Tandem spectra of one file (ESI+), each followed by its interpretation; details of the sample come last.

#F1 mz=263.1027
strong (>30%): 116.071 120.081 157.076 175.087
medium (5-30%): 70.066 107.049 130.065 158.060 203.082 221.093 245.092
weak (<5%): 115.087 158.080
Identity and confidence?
Ion formula C13H15N2O4+; adduct and structure open. Confidence 0.92. It comes off at 120 s.
Annotated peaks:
245.092 = C13H13N2O3+ loss of H2O
221.093 = C11H13N2O3+ loss of C2H2O
203.082 = C11H11N2O2+ loss of C2H4O2
175.087 = C10H11N2O+ loss of C3H4O3
158.060 = C10H8NO+
157.076 = C10H9N2+
130.065 = C9H8N+
120.081 = C8H10N+
116.071 = C5H10NO2+
115.087 = C5H11N2O+
107.049 = C7H7O+
70.066 = C4H8N+
Ranked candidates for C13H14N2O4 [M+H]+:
CC(=O)N1C(C(=O)O)CC2(O)c3ccccc3NC12 (0.16)
other (0.84)

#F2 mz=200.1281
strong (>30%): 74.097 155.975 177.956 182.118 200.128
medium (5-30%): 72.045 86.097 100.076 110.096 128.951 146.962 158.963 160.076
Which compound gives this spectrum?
Ion formula C10H18NO3+; adduct and structure open. Confidence 0.99. It comes off at 110 s.
Annotated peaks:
200.128 = precursor
182.118 = C10H16NO2+ loss of H2O
110.096 = C7H12N+ loss of C3H6O3
100.076 = C5H10NO+
86.097 = C5H12N+
74.097 = C4H12N+
72.045 = C3H6NO+

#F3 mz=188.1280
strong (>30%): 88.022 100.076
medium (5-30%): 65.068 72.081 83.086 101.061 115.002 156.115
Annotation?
Ion C9H18NO3+, likely [M+H]+ of C9H17NO3; structure open. Confidence 0.92. It comes off at 115 s.
Annotated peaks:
101.061 = C5H9O2+ loss of C4H9NO
100.076 = C5H10NO+ loss of C4H8O2
83.086 = C6H11+
72.081 = C4H10N+

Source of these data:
Organism: Rattus norvegicus
Mass spectrometer: Q Exactive
Preparation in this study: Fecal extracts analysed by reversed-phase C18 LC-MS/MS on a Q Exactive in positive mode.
Sample: treatment: prebiotic diet; material: feces; setting: normal light-dark cycle
Dataset: ONR Primary - Rat - fecal
Keywords: ONR, Stool, metabolomics, sleep, GNPS
